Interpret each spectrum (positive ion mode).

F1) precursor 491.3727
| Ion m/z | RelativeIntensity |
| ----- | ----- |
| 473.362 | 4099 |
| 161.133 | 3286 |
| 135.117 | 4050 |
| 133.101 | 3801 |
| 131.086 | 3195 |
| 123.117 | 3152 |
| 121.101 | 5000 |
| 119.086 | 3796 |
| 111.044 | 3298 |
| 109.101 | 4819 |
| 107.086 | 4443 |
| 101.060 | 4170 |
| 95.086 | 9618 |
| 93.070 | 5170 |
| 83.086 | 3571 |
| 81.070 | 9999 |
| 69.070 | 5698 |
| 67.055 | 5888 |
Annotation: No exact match. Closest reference: Panaxatriol, CC1(C)CCCC(C)(C2CCC3(C)C2C(O)CC2C4(C)CCC(O)C(C)(C)C4C(O)CC23C)O1 ([M+H-H2O]+ 459.3833), shifted by +31.9898 (+O2). Ion formula C30H51O5+. Reads as two more oxygens. The link is tentative. Retention time: 336 s.
Peaks:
- 67.055: C5H7+
- 69.070: C5H9+
- 81.070: C6H9+
- 83.086: C6H11+
- 93.070: C7H9+
- 95.086: C7H11+
- 101.060: C5H9O2+
- 107.086: C8H11+
- 109.101: C8H13+
- 111.044: C6H7O2+
- 119.086: C9H11+
- 123.117: C9H15+
- 131.086: C10H11+
- 135.117: C10H15+
- 161.133: C12H17+
- 473.362: C30H49O4+ loss of H2O

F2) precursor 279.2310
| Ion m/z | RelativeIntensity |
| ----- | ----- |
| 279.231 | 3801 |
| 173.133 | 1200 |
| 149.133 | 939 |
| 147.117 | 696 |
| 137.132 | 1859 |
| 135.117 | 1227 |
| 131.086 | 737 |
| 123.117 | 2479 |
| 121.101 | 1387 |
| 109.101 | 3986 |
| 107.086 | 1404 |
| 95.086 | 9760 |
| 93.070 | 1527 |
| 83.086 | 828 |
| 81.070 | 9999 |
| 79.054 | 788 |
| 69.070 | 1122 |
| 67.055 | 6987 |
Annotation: The ion is C18H31O2+. Class: Fatty Acyls. Estimated probability 1.00. Retention time: 338 s.
Peaks:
- 67.055: C5H7+
- 69.070: C5H9+
- 79.054: C6H7+
- 81.070: C6H9+
- 83.086: C6H11+
- 93.070: C7H9+
- 95.086: C7H11+
- 107.086: C8H11+
- 109.101: C8H13+
- 123.117: C9H15+
- 131.086: C10H11+
- 135.117: C10H15+
- 137.132: C10H17+
- 147.117: C11H15+
- 149.133: C11H17+
- 279.231: precursor

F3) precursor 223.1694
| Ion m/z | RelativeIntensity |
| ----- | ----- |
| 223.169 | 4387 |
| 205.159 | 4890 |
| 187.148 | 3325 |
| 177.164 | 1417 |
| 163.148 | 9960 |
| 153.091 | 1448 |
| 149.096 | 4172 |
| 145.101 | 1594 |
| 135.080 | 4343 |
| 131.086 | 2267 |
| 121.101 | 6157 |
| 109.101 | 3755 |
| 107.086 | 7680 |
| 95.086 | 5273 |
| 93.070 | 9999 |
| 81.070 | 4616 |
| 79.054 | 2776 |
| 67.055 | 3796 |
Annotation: The ion is C14H23O2+. Estimated probability 1.00. Retention time: 338 s.
Peaks:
- 67.055: C5H7+
- 79.054: C6H7+
- 81.070: C6H9+
- 93.070: C7H9+
- 95.086: C7H11+
- 107.086: C8H11+
- 109.101: C8H13+
- 135.080: C9H11O+ loss of C5H12O
- 145.101: C11H13+ loss of C3H10O2
- 149.096: C10H13O+ loss of C4H10O
- 153.091: C9H13O2+ loss of C5H10
- 163.148: C12H19+ loss of C2H4O2
- 177.164: C13H21+ loss of CH2O2
- 187.148: C14H19+ loss of 2 H2O
- 205.159: C14H21O+ loss of H2O
- 223.169: precursor

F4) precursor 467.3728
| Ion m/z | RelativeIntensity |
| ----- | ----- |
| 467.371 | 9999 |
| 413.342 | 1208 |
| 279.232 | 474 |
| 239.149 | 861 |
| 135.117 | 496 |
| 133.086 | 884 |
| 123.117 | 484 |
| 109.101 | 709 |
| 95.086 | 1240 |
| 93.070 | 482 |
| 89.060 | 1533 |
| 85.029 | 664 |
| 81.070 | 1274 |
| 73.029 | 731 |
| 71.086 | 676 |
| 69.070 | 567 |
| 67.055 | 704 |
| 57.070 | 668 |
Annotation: The ion is C28H51O5+. Estimated probability 0.91. Retention time: 343 s.
Peaks:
- 57.070: C4H9+
- 67.055: C5H7+
- 69.070: C5H9+
- 71.086: C5H11+
- 73.029: C3H5O2+
- 81.070: C6H9+
- 85.029: C4H5O2+
- 93.070: C7H9+
- 95.086: C7H11+
- 109.101: C8H13+
- 123.117: C9H15+
- 135.117: C10H15+
- 279.232: C18H31O2+
- 413.342: C28H45O2+ loss of 3 H2O
- 467.371: precursor

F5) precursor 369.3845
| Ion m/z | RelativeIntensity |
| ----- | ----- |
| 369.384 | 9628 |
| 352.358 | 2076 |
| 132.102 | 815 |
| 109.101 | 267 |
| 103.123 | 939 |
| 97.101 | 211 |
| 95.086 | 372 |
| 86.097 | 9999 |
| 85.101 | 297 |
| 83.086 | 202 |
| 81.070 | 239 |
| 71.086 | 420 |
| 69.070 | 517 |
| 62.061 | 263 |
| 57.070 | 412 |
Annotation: Ion C23H49N2O+, likely [M+H]+ of C23H48N2O; structure open. Class: Fatty Acyls. Estimated probability 0.99. Retention time: 345 s.
Possible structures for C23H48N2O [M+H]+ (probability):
- N-(5-aminopentyl)octadecanamide, CCCCCCCCCCCCCCCCCC(=O)NCCCCCN (in silico) 12%
- none of these 88%
Peaks:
- 57.070: C4H9+
- 69.070: C5H9+
- 71.086: C5H11+
- 86.097: C5H12N+
- 103.123: C5H15N2+
- 352.358: C23H46NO+ loss of NH3
- 369.384: precursor

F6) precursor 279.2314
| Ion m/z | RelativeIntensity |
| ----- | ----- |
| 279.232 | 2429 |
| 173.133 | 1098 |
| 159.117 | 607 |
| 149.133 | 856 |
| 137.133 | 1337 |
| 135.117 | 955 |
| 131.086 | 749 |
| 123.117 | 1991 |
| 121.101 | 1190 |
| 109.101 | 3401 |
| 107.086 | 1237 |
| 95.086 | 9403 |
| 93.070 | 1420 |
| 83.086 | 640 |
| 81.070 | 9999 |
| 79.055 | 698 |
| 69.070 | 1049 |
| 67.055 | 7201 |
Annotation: The ion is C18H31O2+. Class: Fatty Acyls. Estimated probability 1.00. Retention time: 349 s.
Peaks:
- 67.055: C5H7+
- 69.070: C5H9+
- 79.055: C6H7+
- 81.070: C6H9+
- 83.086: C6H11+
- 93.070: C7H9+
- 95.086: C7H11+
- 107.086: C8H11+
- 109.101: C8H13+
- 123.117: C9H15+
- 131.086: C10H11+
- 135.117: C10H15+
- 137.133: C10H17+
- 149.133: C11H17+
- 279.232: precursor

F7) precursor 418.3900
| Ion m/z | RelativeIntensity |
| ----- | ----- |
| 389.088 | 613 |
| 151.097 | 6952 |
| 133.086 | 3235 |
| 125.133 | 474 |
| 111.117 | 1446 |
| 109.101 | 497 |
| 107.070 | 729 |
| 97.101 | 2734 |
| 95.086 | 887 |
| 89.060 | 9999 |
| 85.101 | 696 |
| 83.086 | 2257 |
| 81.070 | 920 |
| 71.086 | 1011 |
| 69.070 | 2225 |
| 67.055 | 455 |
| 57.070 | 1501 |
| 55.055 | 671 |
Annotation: Ion C24H52NO4+, likely [M+NH4]+ of C24H48O4; structure open. Class: Organooxygen compounds. Estimated probability 0.96. Retention time: 353 s.
Possible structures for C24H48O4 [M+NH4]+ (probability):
- 2-[2-[2-[(Z)-octadec-9-enoxy]ethoxy]ethoxy]ethanol, CCCCCCCCC=CCCCCCCCCOCCOCCOCCO 44%
- none of these 56%
Peaks:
- 55.055: C4H7+
- 57.070: C4H9+
- 67.055: C5H7+
- 69.070: C5H9+
- 71.086: C5H11+
- 81.070: C6H9+
- 83.086: C6H11+
- 85.101: C6H13+
- 95.086: C7H11+
- 97.101: C7H13+
- 107.070: C4H11O3+
- 109.101: C8H13+
- 111.117: C8H15+
- 125.133: C9H17+
- 151.097: C6H15O4+

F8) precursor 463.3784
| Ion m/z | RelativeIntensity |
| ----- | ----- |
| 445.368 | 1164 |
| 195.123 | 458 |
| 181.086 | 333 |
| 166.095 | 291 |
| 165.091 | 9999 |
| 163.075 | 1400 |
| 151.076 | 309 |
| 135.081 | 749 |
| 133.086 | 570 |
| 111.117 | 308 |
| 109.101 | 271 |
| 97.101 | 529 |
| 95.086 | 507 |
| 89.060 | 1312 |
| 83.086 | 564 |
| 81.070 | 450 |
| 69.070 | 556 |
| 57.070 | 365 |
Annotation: The ion is C29H51O4+. Estimated probability 0.99. Retention time: 355 s.
Peaks:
- 69.070: C5H9+
- 81.070: C6H9+
- 83.086: C6H11+
- 95.086: C7H11+
- 97.101: C7H13+
- 135.081: C9H11O+
- 163.075: C10H11O2+
- 165.091: C10H13O2+
- 445.368: C29H49O3+ loss of H2O

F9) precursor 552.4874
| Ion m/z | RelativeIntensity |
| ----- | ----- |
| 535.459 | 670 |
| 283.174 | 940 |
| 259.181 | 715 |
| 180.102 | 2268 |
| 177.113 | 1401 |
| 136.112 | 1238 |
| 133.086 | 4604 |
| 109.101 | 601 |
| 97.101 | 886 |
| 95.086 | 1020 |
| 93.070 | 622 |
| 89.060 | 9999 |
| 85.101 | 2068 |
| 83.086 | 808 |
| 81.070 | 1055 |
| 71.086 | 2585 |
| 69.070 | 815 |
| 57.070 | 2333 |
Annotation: The ion is C30H66NO7+. Class: Organooxygen compounds. Estimated probability 0.99. Retention time: 355 s.
Peaks:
- 57.070: C4H9+
- 69.070: C5H9+
- 71.086: C5H11+
- 81.070: C6H9+
- 83.086: C6H11+
- 85.101: C6H13+
- 93.070: C7H9+
- 95.086: C7H11+
- 97.101: C7H13+
- 109.101: C8H13+
- 180.102: C10H14NO2+
- 283.174: C12H27O7+
- 535.459: C30H63O7+ loss of NH3

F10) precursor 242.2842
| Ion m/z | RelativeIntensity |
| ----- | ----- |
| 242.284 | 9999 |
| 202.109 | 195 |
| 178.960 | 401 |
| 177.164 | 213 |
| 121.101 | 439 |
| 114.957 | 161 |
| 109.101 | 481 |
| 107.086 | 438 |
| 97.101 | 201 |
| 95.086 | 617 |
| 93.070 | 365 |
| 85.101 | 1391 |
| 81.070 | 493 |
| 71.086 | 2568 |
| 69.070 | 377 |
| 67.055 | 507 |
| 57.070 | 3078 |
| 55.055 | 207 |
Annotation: The ion is C16H36N+. Class: Organonitrogen compounds. Estimated probability 1.00. Retention time: 355 s.
Peaks:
- 55.055: C4H7+
- 57.070: C4H9+
- 69.070: C5H9+
- 71.086: C5H11+
- 85.101: C6H13+
- 97.101: C7H13+
- 242.284: precursor

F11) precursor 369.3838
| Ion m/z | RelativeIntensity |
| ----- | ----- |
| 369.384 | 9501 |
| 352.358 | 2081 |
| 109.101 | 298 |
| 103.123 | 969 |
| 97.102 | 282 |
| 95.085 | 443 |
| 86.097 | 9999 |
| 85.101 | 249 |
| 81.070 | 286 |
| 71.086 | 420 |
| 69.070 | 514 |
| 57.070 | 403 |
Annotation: Ion C23H49N2O+, likely [M+H]+ of C23H48N2O; structure open. Class: Fatty Acyls. Estimated probability 0.99. Retention time: 355 s.
Possible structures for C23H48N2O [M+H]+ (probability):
- N-(5-aminopentyl)octadecanamide, CCCCCCCCCCCCCCCCCC(=O)NCCCCCN (in silico) 12%
- none of these 88%
Peaks:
- 57.070: C4H9+
- 69.070: C5H9+
- 71.086: C5H11+
- 86.097: C5H12N+
- 95.085: C7H11+
- 103.123: C5H15N2+
- 352.358: C23H46NO+ loss of NH3
- 369.384: precursor

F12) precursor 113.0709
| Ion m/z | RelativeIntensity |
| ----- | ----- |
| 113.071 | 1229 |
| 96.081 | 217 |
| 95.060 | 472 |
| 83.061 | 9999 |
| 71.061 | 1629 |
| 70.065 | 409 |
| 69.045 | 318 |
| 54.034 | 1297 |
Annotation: The ion is C5H9N2O+. Estimated probability 1.00. Retention time: 356 s.
Possible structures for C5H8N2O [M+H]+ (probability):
- 2H-pyrimidin-1-ylmethanol, OCN1C=CC=NC1 24%
- N#CCCN1COC1 (in silico) 3%
- none of these 73%
Peaks:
- 54.034: C3H4N+ loss of C2H5NO
- 70.065: C4H8N+ loss of HNCO
- 71.061: C3H7N2+ loss of C2H2O
- 83.061: C4H7N2+ loss of CH2O
- 95.060: C5H7N2+ loss of H2O
- 113.071: precursor

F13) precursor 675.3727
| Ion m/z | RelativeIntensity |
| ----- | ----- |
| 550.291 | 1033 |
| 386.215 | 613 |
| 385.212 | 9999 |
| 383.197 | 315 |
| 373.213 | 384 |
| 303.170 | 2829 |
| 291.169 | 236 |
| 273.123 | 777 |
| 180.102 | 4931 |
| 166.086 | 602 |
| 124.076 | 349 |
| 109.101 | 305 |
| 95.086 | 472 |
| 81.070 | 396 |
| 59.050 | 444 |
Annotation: No confident match or formula. Retention time: 357 s.

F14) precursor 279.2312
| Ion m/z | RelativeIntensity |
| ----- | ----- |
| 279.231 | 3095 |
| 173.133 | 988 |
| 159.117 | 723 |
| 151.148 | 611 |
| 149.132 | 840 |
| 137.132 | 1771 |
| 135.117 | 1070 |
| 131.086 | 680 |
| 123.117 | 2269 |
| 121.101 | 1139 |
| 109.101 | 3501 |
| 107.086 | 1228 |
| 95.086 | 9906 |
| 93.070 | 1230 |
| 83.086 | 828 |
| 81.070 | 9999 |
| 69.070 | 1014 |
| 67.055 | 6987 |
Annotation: The ion is C18H31O2+. Class: Fatty Acyls. Estimated probability 1.00. Retention time: 360 s.
Peaks:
- 67.055: C5H7+
- 69.070: C5H9+
- 81.070: C6H9+
- 83.086: C6H11+
- 93.070: C7H9+
- 95.086: C7H11+
- 107.086: C8H11+
- 109.101: C8H13+
- 123.117: C9H15+
- 131.086: C10H11+
- 135.117: C10H15+
- 137.132: C10H17+
- 149.132: C11H17+
- 151.148: C11H19+
- 279.231: precursor

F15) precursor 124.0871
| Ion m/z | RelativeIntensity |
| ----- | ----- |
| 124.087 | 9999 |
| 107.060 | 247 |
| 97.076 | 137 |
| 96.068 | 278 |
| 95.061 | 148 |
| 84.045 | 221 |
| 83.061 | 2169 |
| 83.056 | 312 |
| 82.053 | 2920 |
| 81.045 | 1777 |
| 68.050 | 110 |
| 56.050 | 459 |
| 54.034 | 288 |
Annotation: The ion is C6H10N3+. Estimated probability 1.00. Retention time: 365 s.
Peaks:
- 54.034: C3H4N+ loss of C3H6N2
- 56.050: C3H6N+ loss of C3H4N2
- 81.045: C4H5N2+ loss of C2H5N
- 83.061: C4H7N2+ loss of C2H3N
- 95.061: C5H7N2+ loss of CH3N
- 97.076: C5H9N2+ loss of HCN
- 107.060: C6H7N2+ loss of NH3
- 124.087: precursor

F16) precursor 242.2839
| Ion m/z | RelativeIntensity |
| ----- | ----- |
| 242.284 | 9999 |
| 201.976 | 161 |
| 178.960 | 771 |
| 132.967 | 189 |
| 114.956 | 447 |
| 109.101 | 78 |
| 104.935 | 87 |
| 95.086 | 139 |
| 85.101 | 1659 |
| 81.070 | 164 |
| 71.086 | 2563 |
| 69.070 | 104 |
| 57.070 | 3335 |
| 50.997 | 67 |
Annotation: The ion is C16H36N+. Class: Organonitrogen compounds. Estimated probability 1.00. Retention time: 366 s.
Peaks:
- 57.070: C4H9+
- 71.086: C5H11+
- 85.101: C6H13+
- 242.284: precursor

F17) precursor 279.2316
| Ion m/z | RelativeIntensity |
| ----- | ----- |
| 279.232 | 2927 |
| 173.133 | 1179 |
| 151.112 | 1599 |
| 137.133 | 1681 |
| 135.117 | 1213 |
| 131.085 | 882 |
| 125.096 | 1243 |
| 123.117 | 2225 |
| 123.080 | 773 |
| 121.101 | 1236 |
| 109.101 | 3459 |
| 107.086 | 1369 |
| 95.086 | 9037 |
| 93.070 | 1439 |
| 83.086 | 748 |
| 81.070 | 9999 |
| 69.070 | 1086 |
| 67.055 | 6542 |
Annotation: The ion is C18H31O2+. Class: Fatty Acyls. Estimated probability 1.00. Retention time: 370 s.
Peaks:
- 67.055: C5H7+
- 69.070: C5H9+
- 81.070: C6H9+
- 83.086: C6H11+
- 93.070: C7H9+
- 95.086: C7H11+
- 107.086: C8H11+
- 109.101: C8H13+
- 123.080: C8H11O+
- 123.117: C9H15+
- 125.096: C8H13O+
- 131.085: C10H11+
- 135.117: C10H15+
- 137.133: C10H17+
- 151.112: C10H15O+
- 279.232: precursor

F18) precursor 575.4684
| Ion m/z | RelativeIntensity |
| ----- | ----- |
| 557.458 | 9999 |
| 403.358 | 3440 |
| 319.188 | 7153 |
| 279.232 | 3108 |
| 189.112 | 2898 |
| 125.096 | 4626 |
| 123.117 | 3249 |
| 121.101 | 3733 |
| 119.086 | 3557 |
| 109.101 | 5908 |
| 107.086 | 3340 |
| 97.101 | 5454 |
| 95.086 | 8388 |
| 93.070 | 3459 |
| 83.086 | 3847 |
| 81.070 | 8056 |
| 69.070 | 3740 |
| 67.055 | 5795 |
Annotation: Tentative composition C36H63O5+. Estimated probability 0.90. Retention time: 373 s.
Peaks:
- 67.055: C5H7+
- 69.070: C5H9+
- 81.070: C6H9+
- 83.086: C6H11+
- 93.070: C7H9+
- 95.086: C7H11+
- 97.101: C7H13+
- 107.086: C8H11+
- 109.101: C8H13+
- 119.086: C9H11+
- 123.117: C9H15+
- 125.096: C8H13O+
- 189.112: C9H17O4+
- 279.232: C18H31O2+
- 403.358: C27H47O2+
- 557.458: C36H61O4+ loss of H2O

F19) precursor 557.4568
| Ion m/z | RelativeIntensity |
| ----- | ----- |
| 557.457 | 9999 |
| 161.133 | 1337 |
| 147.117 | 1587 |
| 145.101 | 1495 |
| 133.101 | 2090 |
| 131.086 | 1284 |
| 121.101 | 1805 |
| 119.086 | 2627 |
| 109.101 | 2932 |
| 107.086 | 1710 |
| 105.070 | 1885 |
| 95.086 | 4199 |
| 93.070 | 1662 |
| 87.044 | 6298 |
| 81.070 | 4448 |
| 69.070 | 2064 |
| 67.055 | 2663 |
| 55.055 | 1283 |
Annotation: The ion is C36H61O4+. Class: Fatty Acyls. Estimated probability 1.00. Retention time: 375 s.
Peaks:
- 55.055: C4H7+
- 67.055: C5H7+
- 69.070: C5H9+
- 81.070: C6H9+
- 87.044: C4H7O2+
- 93.070: C7H9+
- 95.086: C7H11+
- 105.070: C8H9+
- 107.086: C8H11+
- 109.101: C8H13+
- 119.086: C9H11+
- 131.086: C10H11+
- 145.101: C11H13+
- 147.117: C11H15+
- 161.133: C12H17+
- 557.457: precursor

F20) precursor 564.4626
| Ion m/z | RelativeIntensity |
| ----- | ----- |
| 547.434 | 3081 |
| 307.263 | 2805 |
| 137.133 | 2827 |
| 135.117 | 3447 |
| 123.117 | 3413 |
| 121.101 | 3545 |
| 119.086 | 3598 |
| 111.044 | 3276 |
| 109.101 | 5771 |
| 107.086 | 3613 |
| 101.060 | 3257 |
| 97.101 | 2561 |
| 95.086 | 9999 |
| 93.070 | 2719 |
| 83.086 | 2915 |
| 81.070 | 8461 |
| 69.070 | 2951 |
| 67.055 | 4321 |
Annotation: Best formula C34H58O5 as [M+NH4]+; not identified further. Retention time: 380 s.
Peaks:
- 67.055: C5H7+
- 69.070: C5H9+
- 81.070: C6H9+
- 83.086: C6H11+
- 93.070: C7H9+
- 95.086: C7H11+
- 97.101: C7H13+
- 101.060: C5H9O2+
- 107.086: C8H11+
- 109.101: C8H13+
- 111.044: C6H7O2+
- 119.086: C9H11+
- 123.117: C9H15+
- 135.117: C10H15+
- 137.133: C10H17+
- 307.263: C20H35O2+
- 547.434: C34H59O5+ loss of NH3

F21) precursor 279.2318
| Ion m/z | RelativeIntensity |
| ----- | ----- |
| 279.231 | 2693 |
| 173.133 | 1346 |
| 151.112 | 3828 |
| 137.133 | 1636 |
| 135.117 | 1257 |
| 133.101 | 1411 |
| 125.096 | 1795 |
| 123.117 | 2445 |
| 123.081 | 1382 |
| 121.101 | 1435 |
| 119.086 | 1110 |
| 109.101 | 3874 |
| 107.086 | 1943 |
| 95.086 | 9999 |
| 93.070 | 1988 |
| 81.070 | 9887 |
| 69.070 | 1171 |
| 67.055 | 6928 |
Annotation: The ion is C18H31O2+. Class: Fatty Acyls. Estimated probability 1.00. Retention time: 380 s.
Peaks:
- 67.055: C5H7+
- 69.070: C5H9+
- 81.070: C6H9+
- 93.070: C7H9+
- 95.086: C7H11+
- 107.086: C8H11+
- 109.101: C8H13+
- 119.086: C9H11+
- 123.081: C8H11O+
- 123.117: C9H15+
- 125.096: C8H13O+
- 135.117: C10H15+
- 137.133: C10H17+
- 151.112: C10H15O+
- 279.231: precursor

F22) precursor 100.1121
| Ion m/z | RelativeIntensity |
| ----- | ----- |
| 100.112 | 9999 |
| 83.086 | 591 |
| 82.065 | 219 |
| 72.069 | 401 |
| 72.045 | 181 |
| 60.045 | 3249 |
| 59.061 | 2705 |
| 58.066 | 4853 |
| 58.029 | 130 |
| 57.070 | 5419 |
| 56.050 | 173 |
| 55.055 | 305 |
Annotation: Ion C6H14N+, likely [M+H]+ of C6H13N; structure open. Estimated probability 0.95. Retention time: 381 s.
Peaks:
- 55.055: C4H7+ loss of C2H7N
- 57.070: C4H9+ loss of C2H5N
- 58.066: C3H8N+ loss of C3H6
- 83.086: C6H11+ loss of NH3
- 100.112: precursor

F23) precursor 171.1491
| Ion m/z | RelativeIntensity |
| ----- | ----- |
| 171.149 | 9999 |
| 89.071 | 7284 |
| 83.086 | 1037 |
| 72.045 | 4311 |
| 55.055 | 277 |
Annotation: Ion C9H19N2O+, likely [M+H]+ of C9H18N2O; structure open. Estimated probability 0.90. Retention time: 385 s.
Possible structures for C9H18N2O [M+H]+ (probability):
- 3-Cyclohexyl-1,1-dimethylurea, CN(C)C(=O)NC1CCCCC1 28%
- none of these 72%
Peaks:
- 72.045: C3H6NO+ loss of C6H13N
- 83.086: C6H11+ loss of C3H8N2O
- 89.071: C3H9N2O+ loss of C6H10
- 171.149: precursor

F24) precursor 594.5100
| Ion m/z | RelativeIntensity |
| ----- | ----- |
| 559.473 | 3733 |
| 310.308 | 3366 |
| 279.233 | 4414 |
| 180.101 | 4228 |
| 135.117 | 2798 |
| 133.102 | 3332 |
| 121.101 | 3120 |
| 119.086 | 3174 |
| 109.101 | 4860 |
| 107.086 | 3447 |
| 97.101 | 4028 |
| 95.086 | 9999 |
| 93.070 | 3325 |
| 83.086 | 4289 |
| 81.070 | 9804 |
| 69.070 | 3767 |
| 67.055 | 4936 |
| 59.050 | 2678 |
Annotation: The ion is C36H68NO5+. Estimated probability 0.93. Retention time: 385 s.
Peaks:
- 59.050: C3H7O+
- 67.055: C5H7+
- 69.070: C5H9+
- 81.070: C6H9+
- 83.086: C6H11+
- 93.070: C7H9+
- 95.086: C7H11+
- 97.101: C7H13+
- 107.086: C8H11+
- 109.101: C8H13+
- 119.086: C9H11+
- 135.117: C10H15+
- 180.101: C10H14NO2+
- 279.233: C18H31O2+
- 559.473: C36H63O4+ loss of H2O + NH3

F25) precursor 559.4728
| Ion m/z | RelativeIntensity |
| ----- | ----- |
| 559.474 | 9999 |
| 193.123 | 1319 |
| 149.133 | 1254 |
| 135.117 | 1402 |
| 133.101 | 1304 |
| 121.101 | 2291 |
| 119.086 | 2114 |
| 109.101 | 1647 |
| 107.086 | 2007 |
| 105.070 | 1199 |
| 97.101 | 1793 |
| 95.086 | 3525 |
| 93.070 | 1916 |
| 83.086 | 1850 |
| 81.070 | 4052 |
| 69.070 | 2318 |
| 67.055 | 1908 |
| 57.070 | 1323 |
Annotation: Formula only (level 4): ion C36H63O4+; adduct uncertain. May be an in-source fragment of F24. Retention time: 386 s.
Peaks:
- 57.070: C4H9+
- 67.055: C5H7+
- 69.070: C5H9+
- 81.070: C6H9+
- 83.086: C6H11+
- 93.070: C7H9+
- 95.086: C7H11+
- 97.101: C7H13+
- 105.070: C8H9+
- 107.086: C8H11+
- 109.101: C8H13+
- 119.086: C9H11+
- 135.117: C10H15+
- 149.133: C11H17+
- 193.123: C12H17O2+
- 559.474: precursor

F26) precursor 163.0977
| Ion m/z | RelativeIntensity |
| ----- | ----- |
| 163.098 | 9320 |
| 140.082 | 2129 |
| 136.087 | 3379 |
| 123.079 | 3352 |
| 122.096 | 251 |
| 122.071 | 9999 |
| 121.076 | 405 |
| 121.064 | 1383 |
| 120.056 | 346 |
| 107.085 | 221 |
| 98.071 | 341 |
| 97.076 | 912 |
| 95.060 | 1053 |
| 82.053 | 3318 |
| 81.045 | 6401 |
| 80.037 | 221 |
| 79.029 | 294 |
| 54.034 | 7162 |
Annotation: The ion is C8H11N4+. Estimated probability 1.00. Retention time: 387 s.
Peaks:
- 54.034: C3H4N+
- 81.045: C4H5N2+ loss of C4H6N2
- 95.060: C5H7N2+ loss of C3H4N2
- 97.076: C5H9N2+ loss of C3H2N2
- 121.064: C6H7N3+•
- 121.076: C7H9N2+ loss of CH2N2
- 122.071: C6H8N3+ loss of C2H3N
- 123.079: C6H9N3+•
- 136.087: C7H10N3+ loss of HCN
- 163.098: precursor

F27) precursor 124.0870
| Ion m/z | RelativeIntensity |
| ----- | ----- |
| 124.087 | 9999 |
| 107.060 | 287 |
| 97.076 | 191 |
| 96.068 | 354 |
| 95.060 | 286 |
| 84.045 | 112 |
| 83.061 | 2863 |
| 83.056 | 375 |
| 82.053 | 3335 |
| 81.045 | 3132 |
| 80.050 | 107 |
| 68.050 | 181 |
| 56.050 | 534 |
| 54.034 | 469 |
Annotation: The ion is C6H10N3+. Estimated probability 1.00. Retention time: 387 s.
Peaks:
- 54.034: C3H4N+ loss of C3H6N2
- 56.050: C3H6N+ loss of C3H4N2
- 68.050: C4H6N+ loss of C2H4N2
- 81.045: C4H5N2+ loss of C2H5N
- 83.061: C4H7N2+ loss of C2H3N
- 95.060: C5H7N2+ loss of CH3N
- 97.076: C5H9N2+ loss of HCN
- 107.060: C6H7N2+ loss of NH3
- 124.087: precursor

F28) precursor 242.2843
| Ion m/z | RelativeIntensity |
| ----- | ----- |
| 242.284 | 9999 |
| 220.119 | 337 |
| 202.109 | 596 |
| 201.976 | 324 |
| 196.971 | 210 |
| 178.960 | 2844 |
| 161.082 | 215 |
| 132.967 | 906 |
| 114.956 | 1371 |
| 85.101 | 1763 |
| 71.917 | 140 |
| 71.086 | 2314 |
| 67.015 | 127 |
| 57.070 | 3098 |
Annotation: The ion is C16H36N+. Class: Organonitrogen compounds. Estimated probability 1.00. Retention time: 388 s.
Peaks:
- 57.070: C4H9+
- 71.086: C5H11+
- 85.101: C6H13+
- 242.284: precursor

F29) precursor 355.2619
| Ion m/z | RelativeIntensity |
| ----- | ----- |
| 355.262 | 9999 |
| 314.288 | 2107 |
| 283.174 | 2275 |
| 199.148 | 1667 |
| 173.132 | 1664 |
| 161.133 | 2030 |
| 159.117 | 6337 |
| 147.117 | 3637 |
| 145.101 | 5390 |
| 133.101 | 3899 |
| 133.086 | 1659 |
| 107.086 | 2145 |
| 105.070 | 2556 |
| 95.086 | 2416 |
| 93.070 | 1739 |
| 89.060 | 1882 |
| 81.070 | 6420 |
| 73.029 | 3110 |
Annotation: The ion is C24H35O2+. Class: Steroids and steroid derivatives. Estimated probability 1.00. Retention time: 389 s.
Possible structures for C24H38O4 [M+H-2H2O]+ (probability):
- Apocholic acid, CC(CCC(=O)O)C1CCC2=C3CCC4CC(O)CCC4(C)C3CC(O)C21C 7%
- 3a,7k-chenodeoxy-cholic-acid, CC(CCC(=O)O)C1CCC2C3C(=O)CC4CC(O)CCC4(C)C3CCC12C 4%
- none of these 89%
Peaks:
- 73.029: C3H5O2+
- 81.070: C6H9+
- 93.070: C7H9+
- 95.086: C7H11+
- 105.070: C8H9+
- 107.086: C8H11+
- 145.101: C11H13+
- 147.117: C11H15+
- 159.117: C12H15+
- 161.133: C12H17+
- 173.132: C13H17+
- 199.148: C15H19+
- 355.262: precursor

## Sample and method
MS platform: Q Exactive
Method: C18 positive ESI, Q Exactive
Run type: blank
Project: Amerindians UrbanizationGradient
